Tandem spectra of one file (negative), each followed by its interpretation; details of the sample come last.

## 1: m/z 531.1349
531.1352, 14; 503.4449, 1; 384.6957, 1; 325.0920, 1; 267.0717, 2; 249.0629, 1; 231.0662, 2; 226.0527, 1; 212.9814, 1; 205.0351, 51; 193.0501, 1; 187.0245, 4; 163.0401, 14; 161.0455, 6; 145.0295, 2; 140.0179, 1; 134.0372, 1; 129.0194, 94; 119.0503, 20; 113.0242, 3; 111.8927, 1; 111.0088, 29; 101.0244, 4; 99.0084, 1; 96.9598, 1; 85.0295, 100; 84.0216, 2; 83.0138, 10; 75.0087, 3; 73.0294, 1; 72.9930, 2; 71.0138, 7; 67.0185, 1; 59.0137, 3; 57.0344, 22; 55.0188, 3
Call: C22H27O15-; most likely C22H28O15 as [M-H]-. No structure assigned. Likely class: Organooxygen compounds. Collision energy 27.5.
Peak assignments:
  57.0344 C3H5O-
  71.0138 C3H3O2-
  83.0138 C4H3O2-
  85.0295 C4H5O2-
  111.0088 C5H3O3-
  119.0503 C8H7O-
  129.0194 C5H5O4-
  161.0455 C6H9O5-
  163.0401 C9H7O3-
  205.0351 C7H9O7-
  531.1352 C22H27O15- (precursor)

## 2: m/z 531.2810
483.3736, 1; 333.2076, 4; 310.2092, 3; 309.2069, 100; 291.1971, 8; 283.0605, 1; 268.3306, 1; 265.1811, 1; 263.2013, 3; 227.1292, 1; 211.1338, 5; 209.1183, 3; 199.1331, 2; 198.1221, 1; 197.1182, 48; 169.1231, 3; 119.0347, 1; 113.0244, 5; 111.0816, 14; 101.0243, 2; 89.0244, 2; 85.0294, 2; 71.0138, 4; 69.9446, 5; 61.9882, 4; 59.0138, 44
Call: The ion is C26H43O11-. Collision energy 27.5.
Peak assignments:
  59.0138 C2H3O2-
  71.0138 C3H3O2-
  111.0816 C7H11O-
  113.0244 C5H5O3-
  197.1182 C11H17O3-
  211.1338 C12H19O3-
  291.1971 C18H27O3-
  309.2069 C18H29O4-

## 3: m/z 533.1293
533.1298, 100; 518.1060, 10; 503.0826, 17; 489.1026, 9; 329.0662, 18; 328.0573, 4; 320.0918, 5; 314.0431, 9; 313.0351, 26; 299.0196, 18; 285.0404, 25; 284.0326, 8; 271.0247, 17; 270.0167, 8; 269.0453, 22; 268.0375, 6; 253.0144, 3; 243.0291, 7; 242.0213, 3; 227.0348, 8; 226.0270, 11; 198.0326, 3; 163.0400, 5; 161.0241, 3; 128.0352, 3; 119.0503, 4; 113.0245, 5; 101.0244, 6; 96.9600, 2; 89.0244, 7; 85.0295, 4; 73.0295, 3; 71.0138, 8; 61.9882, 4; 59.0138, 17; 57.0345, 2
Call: The ion is C25H25O13-. Collision energy 27.5.
Peak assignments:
  57.0345 C3H5O-
  59.0138 C2H3O2-
  71.0138 C3H3O2-
  73.0295 C3H5O2-
  85.0295 C4H5O2-
  89.0244 C3H5O3-
  101.0244 C4H5O3-
  113.0245 C5H5O3-
  119.0503 C8H7O-
  161.0241 C9H5O3-
  163.0400 C9H7O3-
  227.0348 C13H7O4-
  268.0375 C15H8O5-•
  269.0453 C15H9O5-
  284.0326 C15H8O6-•
  285.0404 C15H9O6-
  313.0351 C16H9O7-
  314.0431 C16H10O7-•
  320.0918 C16H16O7-•
  329.0662 C17H13O7-
  503.0826 C23H19O13-
  518.1060 C24H22O13-•
  533.1298 C25H25O13- (precursor)

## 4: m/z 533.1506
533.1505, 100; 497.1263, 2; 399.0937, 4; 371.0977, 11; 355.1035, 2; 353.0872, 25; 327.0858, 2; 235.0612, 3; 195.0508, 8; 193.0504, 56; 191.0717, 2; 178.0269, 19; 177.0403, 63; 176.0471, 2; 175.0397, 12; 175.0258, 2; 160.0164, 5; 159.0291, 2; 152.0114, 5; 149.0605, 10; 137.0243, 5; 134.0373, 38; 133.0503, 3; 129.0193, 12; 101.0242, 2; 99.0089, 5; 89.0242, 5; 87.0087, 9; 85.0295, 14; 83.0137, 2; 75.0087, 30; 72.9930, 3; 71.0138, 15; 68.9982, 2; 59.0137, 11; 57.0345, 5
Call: C22H29O15-; most likely C22H30O15 as [M-H]-. No structure assigned. Collision energy 27.5.
Candidates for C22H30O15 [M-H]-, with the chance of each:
  COc1cc(C=CC(=O)OCC(O)C(O)C(O)C(O)C(=O)O)ccc1OC1OC(CO)C(O)C(O)C1O (in silico): 0.11
  none of these: 0.89
Peak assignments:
  57.0345 C3H5O-
  59.0137 C2H3O2-
  71.0138 C3H3O2-
  72.9930 C2HO3-
  75.0087 C2H3O3-
  85.0295 C4H5O2-
  87.0087 C3H3O3-
  89.0242 C3H5O3-
  99.0089 C4H3O3-
  129.0193 C5H5O4-
  133.0503 C5H9O4-
  134.0373 C8H6O2-•
  137.0243 C7H5O3-
  149.0605 C9H9O2-
  175.0397 C10H7O3-
  177.0403 C6H9O6-
  178.0269 C9H6O4-•
  193.0504 C10H9O4-
  195.0508 C6H11O7-
  235.0612 C12H11O5-
  353.0872 C16H17O9-
  399.0937 C17H19O11-
  533.1505 C22H29O15- (precursor)

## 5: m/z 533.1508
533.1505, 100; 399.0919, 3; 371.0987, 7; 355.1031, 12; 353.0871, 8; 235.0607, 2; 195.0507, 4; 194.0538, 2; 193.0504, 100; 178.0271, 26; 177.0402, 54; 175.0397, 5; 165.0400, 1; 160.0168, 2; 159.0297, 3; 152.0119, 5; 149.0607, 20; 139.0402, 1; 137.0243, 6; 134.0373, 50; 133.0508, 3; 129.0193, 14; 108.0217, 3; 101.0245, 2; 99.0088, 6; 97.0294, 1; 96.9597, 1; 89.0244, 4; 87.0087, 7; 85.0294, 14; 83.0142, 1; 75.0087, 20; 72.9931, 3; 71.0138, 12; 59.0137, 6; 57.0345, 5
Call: C22H29O15-; most likely C22H30O15 as [M-H]-. No structure assigned. Collision energy 27.5.
Candidates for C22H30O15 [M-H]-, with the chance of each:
  COc1cc(C=CC(=O)OCC(O)C(O)C(O)C(O)C(=O)O)ccc1OC1OC(CO)C(O)C(O)C1O (in silico): 0.11
  none of these: 0.89
Peak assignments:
  57.0345 C3H5O-
  59.0137 C2H3O2-
  71.0138 C3H3O2-
  75.0087 C2H3O3-
  85.0294 C4H5O2-
  87.0087 C3H3O3-
  89.0244 C3H5O3-
  99.0088 C4H3O3-
  129.0193 C5H5O4-
  134.0373 C8H6O2-•
  137.0243 C7H5O3-
  149.0607 C9H9O2-
  175.0397 C10H7O3-
  177.0402 C6H9O6-
  178.0271 C9H6O4-•
  193.0504 C10H9O4-
  355.1031 C16H19O9-
  371.0987 C16H19O10-
  533.1505 C22H29O15- (precursor)

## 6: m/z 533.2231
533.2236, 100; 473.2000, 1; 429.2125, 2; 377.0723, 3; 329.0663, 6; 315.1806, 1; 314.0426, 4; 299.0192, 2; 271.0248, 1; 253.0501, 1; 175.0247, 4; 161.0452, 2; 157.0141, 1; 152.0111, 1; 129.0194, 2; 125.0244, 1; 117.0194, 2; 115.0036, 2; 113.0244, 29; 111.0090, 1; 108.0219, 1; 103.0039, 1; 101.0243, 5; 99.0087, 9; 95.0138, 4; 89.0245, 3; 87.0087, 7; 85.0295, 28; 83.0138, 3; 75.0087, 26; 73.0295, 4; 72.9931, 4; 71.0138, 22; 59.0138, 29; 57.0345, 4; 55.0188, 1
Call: Level 3: related to the [M+HCOO]- ion of Salvionoside B, CC1=CC(=O)CC(C)(C)C1C=CC(C)OC1OC(CO)C(O)C(O)C1OC1OCC(O)(CO)C1O, with -CH2 (-14.0157 Da). Formula C23H36O11, [M+HCOO]-. The scaffold is a hypothesis. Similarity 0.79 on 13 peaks. Collision energy 27.5.
Peak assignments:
  55.0188 C3H3O-
  57.0345 C3H5O-
  59.0138 C2H3O2-
  71.0138 C3H3O2-
  72.9931 C2HO3-
  73.0295 C3H5O2-
  75.0087 C2H3O3-
  83.0138 C4H3O2-
  85.0295 C4H5O2-
  87.0087 C3H3O3-
  89.0245 C3H5O3-
  95.0138 C5H3O2-
  99.0087 C4H3O3-
  101.0243 C4H5O3-
  113.0244 C5H5O3-
  117.0194 C4H5O4-
  161.0452 C6H9O5-
  533.2236 C24H37O13- (precursor)

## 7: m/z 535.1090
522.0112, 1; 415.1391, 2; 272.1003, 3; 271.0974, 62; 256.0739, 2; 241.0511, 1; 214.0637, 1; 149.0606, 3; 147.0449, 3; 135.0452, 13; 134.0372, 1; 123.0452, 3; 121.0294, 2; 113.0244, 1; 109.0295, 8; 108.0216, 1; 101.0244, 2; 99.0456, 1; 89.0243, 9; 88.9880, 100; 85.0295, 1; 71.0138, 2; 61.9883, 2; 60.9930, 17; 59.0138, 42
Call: Tentative composition C24H23O14-. Collision energy 27.5.
Peak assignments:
  59.0138 C2H3O2-
  60.9930 CHO3-
  88.9880 C2HO4-
  89.0243 C3H5O3-
  109.0295 C6H5O2-
  135.0452 C8H7O2-
  271.0974 C16H15O4-

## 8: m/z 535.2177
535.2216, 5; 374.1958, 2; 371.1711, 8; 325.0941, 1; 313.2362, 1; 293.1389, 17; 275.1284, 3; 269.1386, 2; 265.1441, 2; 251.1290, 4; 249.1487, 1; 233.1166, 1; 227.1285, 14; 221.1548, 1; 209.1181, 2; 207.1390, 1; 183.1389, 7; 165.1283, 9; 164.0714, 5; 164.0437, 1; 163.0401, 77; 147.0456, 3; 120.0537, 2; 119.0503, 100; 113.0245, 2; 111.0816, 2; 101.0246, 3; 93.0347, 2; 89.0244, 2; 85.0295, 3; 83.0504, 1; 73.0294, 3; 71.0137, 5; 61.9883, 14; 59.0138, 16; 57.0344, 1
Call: The ion is C27H35O11-. Collision energy 27.5.
Peak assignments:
  59.0138 C2H3O2-
  71.0137 C3H3O2-
  119.0503 C8H7O-
  163.0401 C9H7O3-
  165.1283 C11H17O-
  183.1389 C11H19O2-
  227.1285 C12H19O4-
  251.1290 C14H19O4-
  293.1389 C16H21O5-
  371.1711 C18H27O8-
  535.2216 C27H35O11- (precursor)

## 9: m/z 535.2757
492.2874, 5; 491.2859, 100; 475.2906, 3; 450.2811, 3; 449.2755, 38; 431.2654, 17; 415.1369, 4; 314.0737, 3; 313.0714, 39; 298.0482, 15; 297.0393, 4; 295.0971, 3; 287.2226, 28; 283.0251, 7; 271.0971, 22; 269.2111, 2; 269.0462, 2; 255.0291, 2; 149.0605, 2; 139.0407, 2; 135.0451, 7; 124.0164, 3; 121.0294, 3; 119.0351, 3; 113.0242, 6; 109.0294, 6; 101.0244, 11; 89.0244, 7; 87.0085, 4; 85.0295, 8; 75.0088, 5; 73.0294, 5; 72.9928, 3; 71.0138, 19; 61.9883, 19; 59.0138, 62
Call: The ion is C25H43O12-. Collision energy 27.5.
Peak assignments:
  59.0138 C2H3O2-
  71.0138 C3H3O2-
  73.0294 C3H5O2-
  75.0088 C2H3O3-
  85.0295 C4H5O2-
  87.0085 C3H3O3-
  89.0244 C3H5O3-
  101.0244 C4H5O3-
  109.0294 C6H5O2-
  113.0242 C5H5O3-
  135.0451 C8H7O2-
  271.0971 C16H15O4-
  287.2226 C16H31O4-
  431.2654 C22H39O8-
  449.2755 C22H41O9-
  491.2859 C24H43O10-

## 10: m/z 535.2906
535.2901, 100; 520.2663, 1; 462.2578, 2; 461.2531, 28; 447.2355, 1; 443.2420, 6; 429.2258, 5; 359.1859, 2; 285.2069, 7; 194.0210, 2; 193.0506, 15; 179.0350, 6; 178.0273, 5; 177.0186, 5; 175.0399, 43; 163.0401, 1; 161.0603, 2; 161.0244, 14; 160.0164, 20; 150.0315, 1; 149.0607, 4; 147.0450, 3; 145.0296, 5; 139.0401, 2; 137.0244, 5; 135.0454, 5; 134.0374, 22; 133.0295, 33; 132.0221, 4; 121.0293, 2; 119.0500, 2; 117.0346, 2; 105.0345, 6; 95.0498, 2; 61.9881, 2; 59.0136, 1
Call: The ion is C29H43O9-. Collision energy 27.5.
Peak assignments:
  95.0498 C6H7O-
  105.0345 C7H5O-
  119.0500 C8H7O-
  133.0295 C8H5O2-
  134.0374 C8H6O2-•
  135.0454 C8H7O2-
  137.0244 C7H5O3-
  139.0401 C7H7O3-
  145.0296 C9H5O2-
  147.0450 C9H7O2-
  149.0607 C9H9O2-
  161.0244 C9H5O3-
  161.0603 C10H9O2-
  175.0399 C10H7O3-
  178.0273 C9H6O4-•
  179.0350 C9H7O4-
  193.0506 C10H9O4-
  285.2069 C16H29O4-
  359.1859 C21H27O5-
  535.2901 C29H43O9- (precursor)

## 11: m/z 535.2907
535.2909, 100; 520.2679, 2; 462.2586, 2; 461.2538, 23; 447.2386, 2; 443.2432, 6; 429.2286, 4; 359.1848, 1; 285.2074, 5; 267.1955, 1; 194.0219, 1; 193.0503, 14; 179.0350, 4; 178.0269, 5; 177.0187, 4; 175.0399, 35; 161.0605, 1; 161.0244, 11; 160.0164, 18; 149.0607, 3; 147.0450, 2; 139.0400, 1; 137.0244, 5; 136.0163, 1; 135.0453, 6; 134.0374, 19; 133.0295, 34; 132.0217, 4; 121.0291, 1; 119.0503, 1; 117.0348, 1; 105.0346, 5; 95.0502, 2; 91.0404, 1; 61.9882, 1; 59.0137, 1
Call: The ion is C29H43O9-. Collision energy 27.5.
Peak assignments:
  59.0137 C2H3O2-
  95.0502 C6H7O-
  105.0346 C7H5O-
  119.0503 C8H7O-
  133.0295 C8H5O2-
  134.0374 C8H6O2-•
  135.0453 C8H7O2-
  137.0244 C7H5O3-
  139.0400 C7H7O3-
  147.0450 C9H7O2-
  149.0607 C9H9O2-
  161.0244 C9H5O3-
  175.0399 C10H7O3-
  177.0187 C9H5O4-
  178.0269 C9H6O4-•
  179.0350 C9H7O4-
  193.0503 C10H9O4-
  285.2074 C16H29O4-
  429.2286 C25H33O6-
  443.2432 C26H35O6-
  447.2386 C25H35O7-
  461.2538 C26H37O7-
  535.2909 C29H43O9- (precursor)

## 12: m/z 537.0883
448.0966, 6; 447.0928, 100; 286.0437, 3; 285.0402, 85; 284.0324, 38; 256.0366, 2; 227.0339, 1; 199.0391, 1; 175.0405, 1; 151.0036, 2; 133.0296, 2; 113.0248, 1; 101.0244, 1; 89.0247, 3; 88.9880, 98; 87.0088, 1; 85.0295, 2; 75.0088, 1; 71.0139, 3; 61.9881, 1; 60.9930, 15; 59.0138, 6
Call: Tentative composition C23H21O15-. Collision energy 27.5.
Peak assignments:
  59.0138 C2H3O2-
  60.9930 CHO3-
  88.9880 C2HO4-
  284.0324 C15H8O6-•
  285.0402 C15H9O6-
  447.0928 C21H19O11-

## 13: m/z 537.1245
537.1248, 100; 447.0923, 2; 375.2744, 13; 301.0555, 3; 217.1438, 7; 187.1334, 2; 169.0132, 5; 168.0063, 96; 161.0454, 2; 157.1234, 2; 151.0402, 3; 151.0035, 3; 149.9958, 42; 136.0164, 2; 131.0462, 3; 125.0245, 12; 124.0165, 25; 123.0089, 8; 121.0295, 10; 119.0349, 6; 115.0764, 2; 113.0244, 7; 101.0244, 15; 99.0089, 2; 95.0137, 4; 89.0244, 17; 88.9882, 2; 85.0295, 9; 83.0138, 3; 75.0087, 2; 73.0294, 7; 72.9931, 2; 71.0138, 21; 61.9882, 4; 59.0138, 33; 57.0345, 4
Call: C24H25O14-; most likely C24H26O14 as [M-H]-. No structure assigned. Collision energy 27.5.
Peak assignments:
  59.0138 C2H3O2-
  71.0138 C3H3O2-
  73.0294 C3H5O2-
  85.0295 C4H5O2-
  89.0244 C3H5O3-
  101.0244 C4H5O3-
  113.0244 C5H5O3-
  119.0349 C4H7O4-
  121.0295 C7H5O2-
  124.0165 C6H4O3-•
  125.0245 C6H5O3-
  168.0063 C7H4O5-•
  537.1248 C24H25O14- (precursor)

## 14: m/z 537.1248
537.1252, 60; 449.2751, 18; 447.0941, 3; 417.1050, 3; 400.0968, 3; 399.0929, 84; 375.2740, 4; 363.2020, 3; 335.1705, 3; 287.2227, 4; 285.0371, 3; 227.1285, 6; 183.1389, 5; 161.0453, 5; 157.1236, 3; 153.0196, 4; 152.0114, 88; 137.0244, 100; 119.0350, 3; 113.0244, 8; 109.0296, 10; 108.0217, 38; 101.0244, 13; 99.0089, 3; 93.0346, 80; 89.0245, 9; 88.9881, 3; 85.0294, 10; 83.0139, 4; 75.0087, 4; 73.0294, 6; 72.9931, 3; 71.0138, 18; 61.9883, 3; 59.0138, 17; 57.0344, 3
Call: The ion is C24H25O14-. Collision energy 27.5.
Peak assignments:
  59.0138 C2H3O2-
  71.0138 C3H3O2-
  73.0294 C3H5O2-
  85.0294 C4H5O2-
  89.0245 C3H5O3-
  93.0346 C6H5O-
  101.0244 C4H5O3-
  108.0217 C6H4O2-•
  109.0296 C6H5O2-
  113.0244 C5H5O3-
  137.0244 C7H5O3-
  152.0114 C7H4O4-•
  161.0453 C6H9O5-
  227.1285 C12H19O4-
  399.0929 C17H19O11-
  537.1252 C24H25O14- (precursor)

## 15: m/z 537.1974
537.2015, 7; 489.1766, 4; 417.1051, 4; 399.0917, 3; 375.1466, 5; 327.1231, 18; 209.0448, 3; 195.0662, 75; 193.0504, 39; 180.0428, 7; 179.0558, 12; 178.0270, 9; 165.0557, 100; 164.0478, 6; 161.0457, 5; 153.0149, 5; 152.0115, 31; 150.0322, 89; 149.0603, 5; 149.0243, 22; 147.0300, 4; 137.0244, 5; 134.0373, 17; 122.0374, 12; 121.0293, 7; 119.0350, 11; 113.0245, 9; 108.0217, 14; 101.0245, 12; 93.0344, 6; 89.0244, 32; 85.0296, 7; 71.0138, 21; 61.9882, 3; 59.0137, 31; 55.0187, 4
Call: C26H33O12-; most likely C26H34O12 as [M-H]-. No structure assigned. Collision energy 27.5.
Peak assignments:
  59.0137 C2H3O2-
  71.0138 C3H3O2-
  85.0296 C4H5O2-
  89.0244 C3H5O3-
  93.0344 C6H5O-
  101.0245 C4H5O3-
  108.0217 C6H4O2-•
  113.0245 C5H5O3-
  119.0350 C4H7O4-
  121.0293 C7H5O2-
  122.0374 C7H6O2-•
  134.0373 C8H6O2-•
  137.0244 C7H5O3-
  147.0300 C5H7O5-
  149.0243 C8H5O3-
  149.0603 C9H9O2-
  150.0322 C8H6O3-•
  152.0115 C7H4O4-•
  161.0457 C6H9O5-
  165.0557 C9H9O3-
  179.0558 C6H11O6-
  193.0504 C10H9O4-
  195.0662 C10H11O4-
  375.1466 C20H23O7-
  417.1051 C17H21O12-
  537.2015 C26H33O12- (precursor)

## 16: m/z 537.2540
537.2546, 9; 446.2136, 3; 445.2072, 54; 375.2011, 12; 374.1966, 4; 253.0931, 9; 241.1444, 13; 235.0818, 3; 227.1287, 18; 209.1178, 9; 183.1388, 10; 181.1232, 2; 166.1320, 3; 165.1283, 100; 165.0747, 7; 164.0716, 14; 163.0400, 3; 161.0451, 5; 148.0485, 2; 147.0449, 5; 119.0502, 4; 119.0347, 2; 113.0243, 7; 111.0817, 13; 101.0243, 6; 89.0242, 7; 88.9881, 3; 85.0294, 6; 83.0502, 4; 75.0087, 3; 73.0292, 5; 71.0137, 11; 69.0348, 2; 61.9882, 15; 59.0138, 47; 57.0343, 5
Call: The ion is C24H41O13-. Collision energy 27.5.
Peak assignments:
  57.0343 C3H5O-
  59.0138 C2H3O2-
  71.0137 C3H3O2-
  73.0292 C3H5O2-
  85.0294 C4H5O2-
  89.0242 C3H5O3-
  101.0243 C4H5O3-
  111.0817 C7H11O-
  113.0243 C5H5O3-
  147.0449 C9H7O2-
  161.0451 C6H9O5-
  165.1283 C11H17O-
  183.1388 C11H19O2-
  209.1178 C12H17O3-
  227.1287 C12H19O4-
  241.1444 C13H21O4-
  253.0931 C9H17O8-
  445.2072 C21H33O10-
  537.2546 C24H41O13- (precursor)

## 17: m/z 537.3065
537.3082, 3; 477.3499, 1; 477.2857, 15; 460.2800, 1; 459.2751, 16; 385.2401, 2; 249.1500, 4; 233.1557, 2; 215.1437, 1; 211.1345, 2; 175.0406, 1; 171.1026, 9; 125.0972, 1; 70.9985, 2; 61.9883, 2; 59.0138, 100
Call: The ion is C29H45O9-. Collision energy 27.5.
Peak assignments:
  59.0138 C2H3O2-
  171.1026 C9H15O3-
  249.1500 C15H21O3-
  459.2751 C27H39O6-
  477.2857 C27H41O7-
  537.3082 C29H45O9- (precursor)

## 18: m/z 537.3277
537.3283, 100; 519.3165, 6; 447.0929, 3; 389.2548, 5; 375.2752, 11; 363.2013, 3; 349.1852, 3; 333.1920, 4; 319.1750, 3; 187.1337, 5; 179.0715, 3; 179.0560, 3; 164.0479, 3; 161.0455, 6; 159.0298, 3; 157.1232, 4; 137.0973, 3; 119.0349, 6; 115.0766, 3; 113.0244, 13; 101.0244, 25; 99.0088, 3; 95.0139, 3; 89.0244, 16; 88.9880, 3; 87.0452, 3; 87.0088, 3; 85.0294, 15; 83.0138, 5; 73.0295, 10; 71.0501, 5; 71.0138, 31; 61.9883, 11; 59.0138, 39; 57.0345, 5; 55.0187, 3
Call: The ion is C26H49O11-. Collision energy 27.5.
Peak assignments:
  55.0187 C3H3O-
  57.0345 C3H5O-
  59.0138 C2H3O2-
  71.0138 C3H3O2-
  71.0501 C4H7O-
  73.0295 C3H5O2-
  83.0138 C4H3O2-
  85.0294 C4H5O2-
  87.0088 C3H3O3-
  87.0452 C4H7O2-
  88.9880 C2HO4-
  89.0244 C3H5O3-
  95.0139 C5H3O2-
  99.0088 C4H3O3-
  101.0244 C4H5O3-
  113.0244 C5H5O3-
  115.0766 C6H11O2-
  119.0349 C4H7O4-
  137.0973 C9H13O-
  157.1232 C9H17O2-
  159.0298 C6H7O5-
  161.0455 C6H9O5-
  179.0560 C6H11O6-
  179.0715 C10H11O3-
  187.1337 C10H19O3-
  333.1920 C16H29O7-
  375.2752 C20H39O6-
  389.2548 C20H37O7-
  537.3283 C26H49O11- (precursor)

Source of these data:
Source given for the study: Robinia pseudoacacia
Mass spectrometer: Q Exactive
Project: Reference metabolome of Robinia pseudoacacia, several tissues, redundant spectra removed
